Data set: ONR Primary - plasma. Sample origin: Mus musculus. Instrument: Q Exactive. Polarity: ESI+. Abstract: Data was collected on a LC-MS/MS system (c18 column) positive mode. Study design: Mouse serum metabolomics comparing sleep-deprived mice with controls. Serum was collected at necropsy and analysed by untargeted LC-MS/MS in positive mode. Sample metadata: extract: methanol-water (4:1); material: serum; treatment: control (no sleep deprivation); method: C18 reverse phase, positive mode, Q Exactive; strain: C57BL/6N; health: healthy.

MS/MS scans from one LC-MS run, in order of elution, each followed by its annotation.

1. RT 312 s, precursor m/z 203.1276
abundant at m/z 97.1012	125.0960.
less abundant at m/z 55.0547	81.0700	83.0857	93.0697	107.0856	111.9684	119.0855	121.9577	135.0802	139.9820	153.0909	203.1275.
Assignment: The ion is C10H19O4+. (p = 1.00).
Peak formulas, by exact mass: 55.0547 C4H7+; 81.0700 C6H9+; 83.0857 C6H11+; 93.0697 C7H9+; 97.1012 C7H13+; 107.0856 C8H11+; 119.0855 C9H11+; 125.0960 C8H13O+; 135.0802 C9H11O+; 153.0909 C9H13O2+; 203.1275 precursor

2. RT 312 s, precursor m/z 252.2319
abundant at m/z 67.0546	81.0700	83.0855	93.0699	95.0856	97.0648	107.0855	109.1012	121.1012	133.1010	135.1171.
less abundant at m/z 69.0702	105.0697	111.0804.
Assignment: Likely formula C16H26O ([M+NH4]+, ion C16H30NO+). (p = 0.86).
Peak formulas, by exact mass: 67.0546 C5H7+; 69.0702 C5H9+; 81.0700 C6H9+; 83.0855 C6H11+; 93.0699 C7H9+; 95.0856 C7H11+; 97.0648 C6H9O+; 105.0697 C8H9+; 107.0855 C8H11+; 109.1012 C8H13+; 111.0804 C7H11O+; 121.1012 C9H13+; 133.1010 C10H13+; 135.1171 C10H15+
Chance of each structure for C16H26O [M+NH4]+: cyclohexadec-5-yn-1-one, O=C1CCCC#CCCCCCCCCCC1, p=0.06; C=C1CCCC(C)(C)C1CCC(C)=CC(C)=O, p=0.04; other, p=0.90

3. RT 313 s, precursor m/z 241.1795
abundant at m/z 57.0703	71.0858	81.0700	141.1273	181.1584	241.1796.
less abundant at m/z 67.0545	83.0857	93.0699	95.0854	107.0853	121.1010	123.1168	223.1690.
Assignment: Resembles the [M+H-H2O]+ spectrum of 8-hydroxy-8-(3-octyloxiran-2-yl)octanoic acid (CCCCCCCCC1OC1C(O)CCCCCCC(=O)O, m/z 297.2424); the precursor differs by -C4H8. Ion formula C14H25O3+. The formula is firmer than the structure.
Peak formulas, by exact mass: 57.0703 C4H9+; 67.0545 C5H7+; 71.0858 C5H11+; 81.0700 C6H9+; 83.0857 C6H11+; 93.0699 C7H9+; 95.0854 C7H11+; 107.0853 C8H11+; 121.1010 C9H13+; 123.1168 C9H15+; 141.1273 C9H17O+; 223.1690 C14H23O2+; 241.1796 precursor

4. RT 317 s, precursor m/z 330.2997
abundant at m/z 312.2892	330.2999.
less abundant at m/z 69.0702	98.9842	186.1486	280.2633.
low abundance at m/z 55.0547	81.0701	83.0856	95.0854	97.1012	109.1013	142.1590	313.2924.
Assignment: Likely formula C19H39NO3 ([M+H]+, ion C19H40NO3+). (p = 0.87).
Peak formulas, by exact mass: 55.0547 C4H7+; 69.0702 C5H9+; 81.0701 C6H9+; 83.0856 C6H11+; 95.0854 C7H11+; 97.1012 C7H13+; 109.1013 C8H13+; 142.1590 C9H20N+; 186.1486 C10H20NO2+; 280.2633 C18H34NO+; 312.2892 C19H38NO2+; 330.2999 precursor
Chance of each structure for C19H39NO3 [M+H]+: CCCCCCCCC(N)C(O)CCCCCCCC(=O)OC (in silico), p=0.06; methyl 9-amino-10-hydroxyoctadecanoate, CCCCCCCCC(O)C(N)CCCCCCCC(=O)OC, p=0.06; other, p=0.88

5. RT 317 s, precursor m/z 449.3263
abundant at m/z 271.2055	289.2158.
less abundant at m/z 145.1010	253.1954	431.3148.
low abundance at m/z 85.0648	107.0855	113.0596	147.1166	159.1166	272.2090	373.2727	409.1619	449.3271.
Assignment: The ion is C27H45O5+. Likely class: Steroids and steroid derivatives. (p = 1.00).
Peak formulas, by exact mass: 85.0648 C5H9O+; 107.0855 C8H11+; 113.0596 C6H9O2+; 145.1010 C11H13+; 147.1166 C11H15+; 159.1166 C12H15+; 271.2055 C19H27O+; 289.2158 C19H29O2+; 373.2727 C24H37O3+; 431.3148 C27H43O4+; 449.3271 precursor

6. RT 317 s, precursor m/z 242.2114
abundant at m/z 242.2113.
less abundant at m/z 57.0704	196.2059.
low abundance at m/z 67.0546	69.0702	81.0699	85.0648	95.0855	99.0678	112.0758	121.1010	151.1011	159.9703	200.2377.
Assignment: The ion is C14H28NO2+. (p = 0.99).
Peak formulas, by exact mass: 57.0704 C4H9+; 67.0546 C5H7+; 69.0702 C5H9+; 81.0699 C6H9+; 85.0648 C5H9O+; 95.0855 C7H11+; 112.0758 C6H10NO+; 121.1010 C9H13+; 196.2059 C13H26N+; 242.2113 precursor

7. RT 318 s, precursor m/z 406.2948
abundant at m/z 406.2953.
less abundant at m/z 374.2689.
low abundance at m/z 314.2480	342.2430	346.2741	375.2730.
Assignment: Likely formula C24H39NO4 ([M+H]+, ion C24H40NO4+). Likely class: Prenol lipids. (p = 0.99).
Peak formulas, by exact mass: 314.2480 C21H32NO+; 342.2430 C22H32NO2+; 346.2741 C22H36NO2+; 374.2689 C23H36NO3+; 406.2953 precursor
Chance of each structure for C24H39NO4 [M+H]+: CCN1CC2(C)CCC(OC)C34C5CC6C(OC)CC(OC)(C(CC23)C14)C5C6O, p=0.14; other, p=0.86

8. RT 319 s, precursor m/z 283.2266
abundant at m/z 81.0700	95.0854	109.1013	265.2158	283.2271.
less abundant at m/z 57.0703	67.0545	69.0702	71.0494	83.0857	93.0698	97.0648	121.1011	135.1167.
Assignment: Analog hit: FA 16:1 | [M+H-H2O]+ | delta +46.0055 | +CH2O2. Ion formula C17H31O3+. The link is tentative.
Peak formulas, by exact mass: 57.0703 C4H9+; 67.0545 C5H7+; 69.0702 C5H9+; 71.0494 C4H7O+; 81.0700 C6H9+; 83.0857 C6H11+; 93.0698 C7H9+; 95.0854 C7H11+; 97.0648 C6H9O+; 109.1013 C8H13+; 121.1011 C9H13+; 135.1167 C10H15+; 265.2158 C17H29O2+; 283.2271 precursor

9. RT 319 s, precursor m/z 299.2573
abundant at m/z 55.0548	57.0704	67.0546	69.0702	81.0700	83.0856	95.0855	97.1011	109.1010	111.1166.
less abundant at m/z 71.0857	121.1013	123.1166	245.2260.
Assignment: The ion is C18H35O3+. Likely class: Fatty Acyls. (p = 1.00).
Peak formulas, by exact mass: 55.0548 C4H7+; 57.0704 C4H9+; 67.0546 C5H7+; 69.0702 C5H9+; 71.0857 C5H11+; 81.0700 C6H9+; 83.0856 C6H11+; 95.0855 C7H11+; 97.1011 C7H13+; 109.1010 C8H13+; 111.1166 C8H15+; 121.1013 C9H13+; 123.1166 C9H15+; 245.2260 C18H29+

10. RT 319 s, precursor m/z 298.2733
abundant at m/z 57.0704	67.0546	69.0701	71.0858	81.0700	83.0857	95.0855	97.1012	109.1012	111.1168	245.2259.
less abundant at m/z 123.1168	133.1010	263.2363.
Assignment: The ion is C18H36NO2+. (p = 1.00).
Peak formulas, by exact mass: 57.0704 C4H9+; 67.0546 C5H7+; 69.0701 C5H9+; 71.0858 C5H11+; 81.0700 C6H9+; 83.0857 C6H11+; 95.0855 C7H11+; 97.1012 C7H13+; 109.1012 C8H13+; 111.1168 C8H15+; 123.1168 C9H15+; 133.1010 C10H13+; 245.2259 C18H29+; 263.2363 C18H31O+

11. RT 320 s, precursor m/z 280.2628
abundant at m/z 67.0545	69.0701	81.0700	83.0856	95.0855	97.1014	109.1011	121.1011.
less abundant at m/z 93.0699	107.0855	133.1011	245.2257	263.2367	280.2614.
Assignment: The ion is C18H34NO+. Likely class: Fatty Acyls. (p = 1.00).
Peak formulas, by exact mass: 67.0545 C5H7+; 69.0701 C5H9+; 81.0700 C6H9+; 83.0856 C6H11+; 93.0699 C7H9+; 95.0855 C7H11+; 97.1014 C7H13+; 107.0855 C8H11+; 109.1011 C8H13+; 121.1011 C9H13+; 133.1011 C10H13+; 245.2257 C18H29+; 263.2367 C18H31O+; 280.2614 precursor

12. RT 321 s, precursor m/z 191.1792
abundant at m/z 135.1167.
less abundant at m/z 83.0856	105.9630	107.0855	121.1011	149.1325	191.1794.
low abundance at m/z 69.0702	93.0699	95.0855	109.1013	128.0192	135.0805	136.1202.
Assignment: The ion is C14H23+. (p = 1.00).
Peak formulas, by exact mass: 69.0702 C5H9+; 83.0856 C6H11+; 93.0699 C7H9+; 95.0855 C7H11+; 107.0855 C8H11+; 109.1013 C8H13+; 121.1011 C9H13+; 135.1167 C10H15+; 149.1325 C11H17+; 191.1794 precursor

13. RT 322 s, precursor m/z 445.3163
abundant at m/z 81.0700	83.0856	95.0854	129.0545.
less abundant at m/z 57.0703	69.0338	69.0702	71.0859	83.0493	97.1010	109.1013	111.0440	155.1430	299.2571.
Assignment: The ion is C24H45O7+. (p = 0.91).
Peak formulas, by exact mass: 57.0703 C4H9+; 69.0338 C4H5O+; 69.0702 C5H9+; 71.0859 C5H11+; 81.0700 C6H9+; 83.0493 C5H7O+; 83.0856 C6H11+; 95.0854 C7H11+; 97.1010 C7H13+; 109.1013 C8H13+; 111.0440 C6H7O2+; 129.0545 C6H9O3+; 155.1430 C10H19O+; 299.2571 C18H35O3+

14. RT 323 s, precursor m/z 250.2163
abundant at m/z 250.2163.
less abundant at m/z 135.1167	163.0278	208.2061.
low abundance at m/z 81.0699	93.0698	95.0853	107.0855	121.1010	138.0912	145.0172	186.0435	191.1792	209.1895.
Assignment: The ion is C16H28NO+. Another ion of the same compound would help confirm this. (p = 0.94).
Peak formulas, by exact mass: 81.0699 C6H9+; 93.0698 C7H9+; 95.0853 C7H11+; 107.0855 C8H11+; 121.1010 C9H13+; 135.1167 C10H15+; 138.0912 C8H12NO+; 191.1792 C14H23+; 208.2061 C14H26N+; 209.1895 C14H25O+; 250.2163 precursor

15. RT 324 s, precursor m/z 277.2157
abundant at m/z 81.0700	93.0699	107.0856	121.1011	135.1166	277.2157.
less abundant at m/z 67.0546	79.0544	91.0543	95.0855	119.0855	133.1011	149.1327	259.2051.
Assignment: The ion is C18H29O2+. Likely class: Fatty Acyls. May be an in-source fragment. (p = 1.00).
Peak formulas, by exact mass: 67.0546 C5H7+; 79.0544 C6H7+; 81.0700 C6H9+; 91.0543 C7H7+; 93.0699 C7H9+; 95.0855 C7H11+; 107.0856 C8H11+; 119.0855 C9H11+; 121.1011 C9H13+; 133.1011 C10H13+; 135.1166 C10H15+; 149.1327 C11H17+; 259.2051 C18H27O+; 277.2157 precursor

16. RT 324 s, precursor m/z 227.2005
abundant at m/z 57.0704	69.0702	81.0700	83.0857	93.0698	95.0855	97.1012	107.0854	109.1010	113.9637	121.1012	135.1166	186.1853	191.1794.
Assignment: The ion is C14H27O2+. (p = 1.00).
Peak formulas, by exact mass: 57.0704 C4H9+; 69.0702 C5H9+; 81.0700 C6H9+; 83.0857 C6H11+; 93.0698 C7H9+; 95.0855 C7H11+; 97.1012 C7H13+; 107.0854 C8H11+; 109.1010 C8H13+; 121.1012 C9H13+; 191.1794 C14H23+

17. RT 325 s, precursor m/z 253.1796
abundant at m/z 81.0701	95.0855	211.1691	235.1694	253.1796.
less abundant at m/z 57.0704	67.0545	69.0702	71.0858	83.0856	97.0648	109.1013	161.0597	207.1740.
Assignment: The ion is C15H25O3+. (p = 1.00).
Peak formulas, by exact mass: 57.0704 C4H9+; 67.0545 C5H7+; 69.0702 C5H9+; 71.0858 C5H11+; 81.0701 C6H9+; 83.0856 C6H11+; 95.0855 C7H11+; 97.0648 C6H9O+; 109.1013 C8H13+; 207.1740 C14H23O+; 211.1691 C13H23O2+; 235.1694 C15H23O2+; 253.1796 precursor

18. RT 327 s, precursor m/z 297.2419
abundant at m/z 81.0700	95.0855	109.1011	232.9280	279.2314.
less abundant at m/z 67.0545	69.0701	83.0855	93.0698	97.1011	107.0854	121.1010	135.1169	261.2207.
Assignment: The ion is C18H33O3+. (p = 1.00).
Peak formulas, by exact mass: 67.0545 C5H7+; 69.0701 C5H9+; 81.0700 C6H9+; 83.0855 C6H11+; 93.0698 C7H9+; 95.0855 C7H11+; 97.1011 C7H13+; 107.0854 C8H11+; 109.1011 C8H13+; 121.1010 C9H13+; 135.1169 C10H15+; 261.2207 C18H29O+; 279.2314 C18H31O2+

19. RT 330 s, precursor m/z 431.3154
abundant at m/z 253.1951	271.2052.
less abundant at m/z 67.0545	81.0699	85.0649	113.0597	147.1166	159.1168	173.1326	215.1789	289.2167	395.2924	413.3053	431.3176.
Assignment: Ion formula probably C27H43O4+. Likely class: Steroids and steroid derivatives. (p = 0.81).
Peak formulas, by exact mass: 67.0545 C5H7+; 81.0699 C6H9+; 85.0649 C5H9O+; 113.0597 C6H9O2+; 147.1166 C11H15+; 159.1168 C12H15+; 173.1326 C13H17+; 215.1789 C16H23+; 253.1951 C19H25+; 271.2052 C19H27O+; 289.2167 C19H29O2+; 413.3053 C27H41O3+; 431.3176 precursor

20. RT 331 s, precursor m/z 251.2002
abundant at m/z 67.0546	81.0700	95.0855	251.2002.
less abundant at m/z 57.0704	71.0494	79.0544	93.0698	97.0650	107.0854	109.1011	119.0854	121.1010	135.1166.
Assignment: The ion is C16H27O2+. Likely class: Fatty Acyls. (p = 1.00).
Peak formulas, by exact mass: 57.0704 C4H9+; 67.0546 C5H7+; 71.0494 C4H7O+; 79.0544 C6H7+; 81.0700 C6H9+; 93.0698 C7H9+; 95.0855 C7H11+; 97.0650 C6H9O+; 107.0854 C8H11+; 109.1011 C8H13+; 119.0854 C9H11+; 121.1010 C9H13+; 135.1166 C10H15+; 251.2002 precursor

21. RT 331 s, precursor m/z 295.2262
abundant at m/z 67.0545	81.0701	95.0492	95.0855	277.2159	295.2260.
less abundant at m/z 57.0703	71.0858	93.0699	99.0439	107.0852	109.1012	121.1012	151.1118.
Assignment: The ion is C18H31O3+. (p = 1.00).
Peak formulas, by exact mass: 57.0703 C4H9+; 67.0545 C5H7+; 71.0858 C5H11+; 81.0701 C6H9+; 93.0699 C7H9+; 95.0492 C6H7O+; 95.0855 C7H11+; 99.0439 C5H7O2+; 107.0852 C8H11+; 109.1012 C8H13+; 121.1012 C9H13+; 151.1118 C10H15O+; 277.2159 C18H29O2+; 295.2260 precursor

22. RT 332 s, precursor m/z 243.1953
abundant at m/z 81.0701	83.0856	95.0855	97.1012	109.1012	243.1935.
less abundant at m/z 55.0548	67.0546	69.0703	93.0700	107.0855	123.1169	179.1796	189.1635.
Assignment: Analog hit: FA 18:2;O | [M+H]+ | delta -54.0470 | -C4H6. So [M+H]+ of C14H26O3. Treat the relationship as a lead only.
Peak formulas, by exact mass: 55.0548 C4H7+; 67.0546 C5H7+; 69.0703 C5H9+; 81.0701 C6H9+; 83.0856 C6H11+; 93.0700 C7H9+; 95.0855 C7H11+; 97.1012 C7H13+; 107.0855 C8H11+; 109.1012 C8H13+; 123.1169 C9H15+; 189.1635 C14H21+; 243.1935 precursor

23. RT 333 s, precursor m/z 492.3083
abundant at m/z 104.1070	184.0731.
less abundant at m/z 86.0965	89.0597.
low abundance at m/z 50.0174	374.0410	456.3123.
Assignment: lysophosphatidylcholine; LPC 16:2; C24H46NO7P; [M+H]+. The chain is known only by its carbons and double bonds.
Peak formulas, by exact mass: 86.0965 C5H12N+; 104.1070 C5H14NO+; 184.0731 C5H15NO4P+

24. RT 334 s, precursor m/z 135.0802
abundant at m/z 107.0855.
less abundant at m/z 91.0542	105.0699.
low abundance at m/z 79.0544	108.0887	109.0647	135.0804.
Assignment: The ion is C9H11O+. Likely class: Benzene and substituted derivatives. (p = 1.00).
Peak formulas, by exact mass: 91.0542 C7H7+; 105.0699 C8H9+; 107.0855 C8H11+; 135.0804 precursor

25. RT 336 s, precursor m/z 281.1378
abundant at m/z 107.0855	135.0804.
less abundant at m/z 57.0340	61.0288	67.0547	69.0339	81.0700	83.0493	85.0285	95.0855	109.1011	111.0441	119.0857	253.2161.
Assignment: The ion is C15H21O5+. (p = 0.99).
Peak formulas, by exact mass: 57.0340 C3H5O+; 61.0288 C2H5O2+; 67.0547 C5H7+; 69.0339 C4H5O+; 81.0700 C6H9+; 83.0493 C5H7O+; 85.0285 C4H5O2+; 95.0855 C7H11+; 107.0855 C8H11+; 109.1011 C8H13+; 111.0441 C6H7O2+; 119.0857 C9H11+; 135.0804 C9H11O+

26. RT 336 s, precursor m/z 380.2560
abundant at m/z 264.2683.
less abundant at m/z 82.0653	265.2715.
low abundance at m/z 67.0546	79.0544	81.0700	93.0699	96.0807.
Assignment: Lipid SPBP 18:1;O2 (C18H38NO5P, [M+H]+), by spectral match. The places of the oxygens and of any double bond are not determined. (sphingoid base phosphate).
Peak formulas, by exact mass: 67.0546 C5H7+; 79.0544 C6H7+; 81.0700 C6H9+; 82.0653 C5H8N+; 93.0699 C7H9+; 96.0807 C6H10N+

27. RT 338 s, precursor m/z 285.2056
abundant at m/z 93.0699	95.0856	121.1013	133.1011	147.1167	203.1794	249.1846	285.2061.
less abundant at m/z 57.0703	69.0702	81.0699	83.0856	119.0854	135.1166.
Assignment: The ion is C16H29O4+. (p = 1.00).
Peak formulas, by exact mass: 57.0703 C4H9+; 69.0702 C5H9+; 81.0699 C6H9+; 83.0856 C6H11+; 93.0699 C7H9+; 95.0856 C7H11+; 119.0854 C9H11+; 121.1013 C9H13+; 133.1011 C10H13+; 135.1166 C10H15+; 147.1167 C11H15+; 203.1794 C15H23+; 249.1846 C16H25O2+; 285.2061 precursor

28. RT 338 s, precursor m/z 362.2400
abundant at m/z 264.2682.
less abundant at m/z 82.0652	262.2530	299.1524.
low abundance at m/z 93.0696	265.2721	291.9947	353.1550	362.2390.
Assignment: No annotation.

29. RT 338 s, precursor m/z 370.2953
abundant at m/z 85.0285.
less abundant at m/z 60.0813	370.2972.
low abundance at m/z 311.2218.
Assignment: Level 3: CAR 14:1 | C21H39NO4 | [M+H]+.
Peak formulas, by exact mass: 60.0813 C3H10N+; 85.0285 C4H5O2+; 311.2218 C18H31O4+; 370.2972 precursor

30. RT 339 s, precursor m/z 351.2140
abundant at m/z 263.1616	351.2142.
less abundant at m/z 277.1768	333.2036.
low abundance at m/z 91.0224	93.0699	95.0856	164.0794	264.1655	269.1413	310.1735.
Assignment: Likely formula C18H32O5 ([M+Na]+, ion C18H32NaO5+). (p = 0.96).
Peak formulas, by exact mass: 95.0856 C7H11+; 263.1616 C14H24NaO3+; 277.1768 C15H26NaO3+; 333.2036 C18H30NaO4+; 351.2142 precursor

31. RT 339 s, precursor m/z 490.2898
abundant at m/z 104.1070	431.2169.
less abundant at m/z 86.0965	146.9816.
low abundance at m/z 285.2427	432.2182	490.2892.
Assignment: Lipid LPC 14:0 (C22H46NO7P, [M+Na]+), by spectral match. Class: lysophosphatidylcholine.
Peak formulas, by exact mass: 86.0965 C5H12N+; 104.1070 C5H14NO+; 146.9816 C2H5NaO4P+; 285.2427 C17H33O3+; 431.2169 C19H37NaO7P+; 490.2892 precursor

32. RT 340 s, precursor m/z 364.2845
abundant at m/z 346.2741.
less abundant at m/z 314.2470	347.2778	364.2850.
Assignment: Likely formula C22H37NO3 ([M+H]+, ion C22H38NO3+). (p = 0.99).
Peak formulas, by exact mass: 314.2470 C21H32NO+; 346.2741 C22H36NO2+; 364.2850 precursor

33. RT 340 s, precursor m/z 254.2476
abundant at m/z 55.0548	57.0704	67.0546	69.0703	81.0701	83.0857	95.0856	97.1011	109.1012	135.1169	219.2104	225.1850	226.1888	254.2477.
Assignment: The ion is C16H32NO+. (p = 1.00).
Peak formulas, by exact mass: 55.0548 C4H7+; 57.0704 C4H9+; 67.0546 C5H7+; 69.0703 C5H9+; 81.0701 C6H9+; 83.0857 C6H11+; 95.0856 C7H11+; 97.1011 C7H13+; 109.1012 C8H13+; 135.1169 C10H15+; 219.2104 C16H27+; 254.2477 precursor
